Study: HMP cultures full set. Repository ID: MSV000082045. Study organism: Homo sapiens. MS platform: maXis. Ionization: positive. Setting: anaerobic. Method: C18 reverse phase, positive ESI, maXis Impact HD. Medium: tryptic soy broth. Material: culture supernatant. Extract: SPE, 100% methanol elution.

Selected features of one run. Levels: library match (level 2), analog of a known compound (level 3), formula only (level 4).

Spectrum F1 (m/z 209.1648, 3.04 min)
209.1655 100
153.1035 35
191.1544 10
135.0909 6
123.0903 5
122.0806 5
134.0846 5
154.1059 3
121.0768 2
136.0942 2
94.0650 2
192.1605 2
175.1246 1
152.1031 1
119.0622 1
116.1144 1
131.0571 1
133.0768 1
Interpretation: Likely formula C12H20N2O ([M+H]+, ion C12H21N2O+). (p = 0.92).
Peaks:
94.0650: C6H8N+
121.0768: C7H9N2+ (loss of C5H12O)
134.0846: C8H10N2+•
135.0909: C8H11N2+ (loss of C4H10O)
153.1035: C8H13N2O+ (loss of C4H8)
191.1544: C12H19N2+ (loss of H2O)
209.1655: C12H21N2O+ precursor
Candidates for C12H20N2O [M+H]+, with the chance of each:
[4-[butyl(methyl)amino]-6-methyl-3-pyridinyl]methanol, CCCCN(C)c1cc(C)ncc1CO: 10%
Cc1cc(N(C)CC(C)C)c(CO)cn1: 9%
something else: 81%

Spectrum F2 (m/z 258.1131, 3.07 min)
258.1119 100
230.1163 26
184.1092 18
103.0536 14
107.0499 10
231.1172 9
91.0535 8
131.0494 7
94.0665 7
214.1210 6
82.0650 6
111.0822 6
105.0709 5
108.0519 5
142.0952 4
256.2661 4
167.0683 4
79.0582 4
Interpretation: Likely formula C15H15NO3 ([M+H]+, ion C15H16NO3+). (p = 0.91).
Peaks:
82.0650: C5H8N+
91.0535: C7H7+
94.0665: C6H8N+
103.0536: C8H7+
105.0709: C8H9+
107.0499: C7H7O+
131.0494: C9H7O+
230.1163: C14H16NO2+ (loss of CO)
258.1119: C15H16NO3+ precursor

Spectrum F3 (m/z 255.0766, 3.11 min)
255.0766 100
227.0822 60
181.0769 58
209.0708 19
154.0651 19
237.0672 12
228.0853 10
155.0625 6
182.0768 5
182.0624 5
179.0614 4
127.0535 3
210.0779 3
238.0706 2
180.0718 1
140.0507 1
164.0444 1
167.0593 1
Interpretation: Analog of 11-Hydroxycanthin-6-one (O=c1cccc2c1c1cc[nH]c3ccc(=O)n2c31); mass difference +18.0106, +H2O. That gives C14H11N2O3+. Suggests water added: a hydrated form, or a less dehydrated ion of the same compound. Treat the relationship as a lead only.
Peaks:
127.0535: C10H7+
140.0507: C10H6N+
154.0651: C11H8N+
179.0614: C12H7N2+ (loss of C2H4O3)
181.0769: C12H9N2+ (loss of C2H2O3)
209.0708: C13H9N2O+ (loss of CH2O2)
227.0822: C13H11N2O2+ (loss of CO)
237.0672: C14H9N2O2+ (loss of H2O)
255.0766: C14H11N2O3+ precursor

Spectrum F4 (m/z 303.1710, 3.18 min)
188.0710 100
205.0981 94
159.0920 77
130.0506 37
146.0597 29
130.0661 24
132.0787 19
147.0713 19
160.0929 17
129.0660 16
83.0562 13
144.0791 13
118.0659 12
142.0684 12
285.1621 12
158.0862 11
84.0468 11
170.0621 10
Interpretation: Likely formula C17H22N2O3 ([M+H]+, ion C17H23N2O3+). Class: Carboxylic acids and derivatives. (p = 0.98).
Peaks:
118.0659: C8H8N+
129.0660: C5H9N2O2+
130.0506: C5H8NO3+
130.0661: C9H8N+
146.0597: C9H8NO+
159.0920: C10H11N2+
188.0710: C11H10NO2+
205.0981: C11H13N2O2+ (loss of C6H10O)
285.1621: C17H21N2O2+ (loss of H2O)
Candidates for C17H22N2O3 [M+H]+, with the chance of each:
2-(hexanoylamino)-3-(1H-indol-3-yl)propanoic acid, CCCCCC(=O)NC(Cc1c[nH]c2ccccc12)C(=O)O (in silico): 5%
CC(C)C(C)C(=O)NC(Cc1c[nH]c2ccccc12)C(=O)O: 5%
3-(1H-indol-3-yl)-2-(3-methylpentanoylamino)propanoic acid, CCC(C)CC(=O)NC(Cc1c[nH]c2ccccc12)C(=O)O: 3%
3-(1H-indol-3-yl)-2-(4-methylpentanoylamino)propanoic acid, CC(C)CCC(=O)NC(Cc1c[nH]c2ccccc12)C(=O)O (in silico): 3%
something else: 84%

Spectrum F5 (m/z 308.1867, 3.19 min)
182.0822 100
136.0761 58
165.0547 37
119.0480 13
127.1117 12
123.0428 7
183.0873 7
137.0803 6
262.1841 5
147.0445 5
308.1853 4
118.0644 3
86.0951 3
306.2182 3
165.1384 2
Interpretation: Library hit: Tyr-C8:0; C17H25NO4; [M+H]+; CCCCCCCC(=O)NC(Cc1ccc(O)cc1)C(=O)O.
Peaks:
118.0644: C8H8N+
127.1117: C8H15O+ from *C(=O)CCCCCCC
136.0761: C8H10NO+ tyrosine immonium
147.0445: C9H7O2+
165.0547: C9H9O3+ from *C(Cc1ccc(O)cc1)C(=O)O
182.0822: C9H12NO3+ from *NC(Cc1ccc(O)cc1)C(=O)O
308.1853: C17H26NO4+ precursor

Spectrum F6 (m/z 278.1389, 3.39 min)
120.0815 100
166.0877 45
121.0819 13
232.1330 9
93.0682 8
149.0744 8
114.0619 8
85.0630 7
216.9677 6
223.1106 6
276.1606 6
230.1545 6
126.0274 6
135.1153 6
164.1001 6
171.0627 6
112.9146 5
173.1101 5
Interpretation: Likely formula C15H19NO4 ([M+H]+, ion C15H20NO4+). (p = 0.98).
Peaks:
120.0815: C8H10N+
166.0877: C9H12NO2+
232.1330: C14H18NO2+ (loss of CH2O2)

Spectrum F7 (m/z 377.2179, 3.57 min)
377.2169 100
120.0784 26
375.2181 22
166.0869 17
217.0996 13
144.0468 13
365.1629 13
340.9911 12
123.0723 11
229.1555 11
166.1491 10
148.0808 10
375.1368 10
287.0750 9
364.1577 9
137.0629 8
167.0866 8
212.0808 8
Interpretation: Not annotated.

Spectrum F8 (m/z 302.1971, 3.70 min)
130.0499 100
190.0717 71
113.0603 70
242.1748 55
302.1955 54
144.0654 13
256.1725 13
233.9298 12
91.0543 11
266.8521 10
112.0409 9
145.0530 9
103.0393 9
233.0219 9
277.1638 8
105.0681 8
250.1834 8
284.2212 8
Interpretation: Ion formula C15H28NO5+; adduct and structure open. (p = 0.91).
Peaks:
91.0543: C7H7+
103.0393: C4H7O3+
113.0603: C6H9O2+
130.0499: C5H8NO3+
144.0654: C6H10NO3+
190.0717: C7H12NO5+
242.1748: C13H24NO3+ (loss of C2H4O2)
302.1955: C15H28NO5+ precursor

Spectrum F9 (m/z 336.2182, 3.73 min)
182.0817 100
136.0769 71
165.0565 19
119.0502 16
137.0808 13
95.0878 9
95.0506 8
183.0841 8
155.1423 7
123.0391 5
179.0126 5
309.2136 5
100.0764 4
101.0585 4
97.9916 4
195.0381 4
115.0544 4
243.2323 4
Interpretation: [M+H]+ of C19H29NO4. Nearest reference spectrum C10:0 N-Acyl Tyrosine, CCCCCCCCCC(=O)NC(Cc1ccc(O)cc1)C(=O)O; the fit is partial, so an isomer is as likely.
Peaks:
119.0502: C8H7O+
136.0769: C8H10NO+
155.1423: C10H19O+
165.0565: C12H7N+•
182.0817: C9H12NO3+

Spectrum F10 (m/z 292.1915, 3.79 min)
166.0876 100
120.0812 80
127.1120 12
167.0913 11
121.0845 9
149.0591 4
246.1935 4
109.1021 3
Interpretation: [M+H]+ of Phe-C8:0 (C17H25NO3); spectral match. CCCCCCCC(=O)NC(Cc1ccccc1)C(=O)O.
Peaks:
109.1021: C8H13+
120.0812: C8H10N+ phenylalanine immonium
127.1120: C8H15O+ from *C(=O)CCCCCCC
149.0591: C9H9O2+ from *C(Cc1ccccc1)C(=O)O
166.0876: C9H12NO2+ from *NC(Cc1ccccc1)C(=O)O

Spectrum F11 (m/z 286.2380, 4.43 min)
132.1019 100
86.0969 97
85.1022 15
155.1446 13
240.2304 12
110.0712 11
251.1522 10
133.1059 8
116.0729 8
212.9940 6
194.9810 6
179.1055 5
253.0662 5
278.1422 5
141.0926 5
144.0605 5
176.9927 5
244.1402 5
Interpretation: Likely formula C16H31NO3 ([M+H]+, ion C16H32NO3+). (p = 0.97).
Peaks:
85.1022: C6H13+
86.0969: C5H12N+
132.1019: C6H14NO2+
Candidates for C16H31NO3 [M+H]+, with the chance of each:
Leu-C10:0, CCCCCCCCCC(=O)NC(CC(C)C)C(=O)O: 30%
2-(decanoylamino)hexanoic acid, CCCCCCCCCC(=O)NC(CCCC)C(=O)O: 8%
2-(decanoylamino)-3-methylpentanoic acid, CCCCCCCCCC(=O)NC(C(=O)O)C(C)CC (in silico): 5%
something else: 57%

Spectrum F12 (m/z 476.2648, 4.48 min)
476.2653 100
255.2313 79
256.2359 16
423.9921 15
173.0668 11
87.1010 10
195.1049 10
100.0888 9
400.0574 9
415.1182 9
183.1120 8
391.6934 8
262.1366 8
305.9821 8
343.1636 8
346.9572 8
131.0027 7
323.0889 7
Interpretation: No confident match or formula.

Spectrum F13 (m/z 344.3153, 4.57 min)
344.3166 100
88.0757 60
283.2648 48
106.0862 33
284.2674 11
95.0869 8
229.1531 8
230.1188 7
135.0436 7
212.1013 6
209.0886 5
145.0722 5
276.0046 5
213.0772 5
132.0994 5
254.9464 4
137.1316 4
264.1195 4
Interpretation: Likely formula C20H41NO3 ([M+H]+, ion C20H42NO3+). (p = 0.94).
Peaks:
88.0757: C4H10NO+
95.0869: C7H11+
106.0862: C4H12NO2+
137.1316: C10H17+
283.2648: C18H35O2+ (loss of C2H7NO)
344.3166: C20H42NO3+ precursor
Candidates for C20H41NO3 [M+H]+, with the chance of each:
N,N-bis(2-hydroxyethyl)hexadecanamide, CCCCCCCCCCCCCCCC(=O)N(CCO)CCO: 38%
something else: 62%

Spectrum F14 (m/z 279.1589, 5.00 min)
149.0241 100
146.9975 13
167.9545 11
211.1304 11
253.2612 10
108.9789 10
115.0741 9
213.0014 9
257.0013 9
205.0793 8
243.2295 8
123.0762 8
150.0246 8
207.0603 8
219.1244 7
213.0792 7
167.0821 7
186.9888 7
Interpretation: Likely formula C16H22O4 ([M+H]+, ion C16H23O4+). Class: Benzene and substituted derivatives. (p = 0.90).
Peaks:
149.0241: C8H5O3+
Candidates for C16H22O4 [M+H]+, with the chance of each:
Dibutyl phthalate, CCCCOC(=O)c1ccccc1C(=O)OCCCC: 10%
Octyl hydrogen phthalate, CCCCCCCCOC(=O)c1ccccc1C(=O)O: 3%
something else: 87%

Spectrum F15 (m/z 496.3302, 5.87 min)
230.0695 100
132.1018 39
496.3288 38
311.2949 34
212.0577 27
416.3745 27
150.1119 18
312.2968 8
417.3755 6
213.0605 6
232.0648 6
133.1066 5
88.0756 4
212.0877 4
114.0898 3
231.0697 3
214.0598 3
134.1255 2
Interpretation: Likely formula C24H49NO7S ([M+H]+, ion C24H50NO7S+). (p = 0.91).
Peaks:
132.1018: C6H14NO2+
150.1119: C6H16NO3+
212.0577: C6H14NO5S+
230.0695: C6H16NO6S+
232.0648: C9H14NO4S+
311.2949: C20H39O2+
416.3745: C24H50NO4+ (loss of SO3)
496.3288: C24H50NO7S+ precursor
Candidates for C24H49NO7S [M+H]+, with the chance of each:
CCCCCCCCCCCCCCCCCC(=O)OCCN(CCO)CCOS(=O)(=O)O (in silico): 21%
something else: 79%
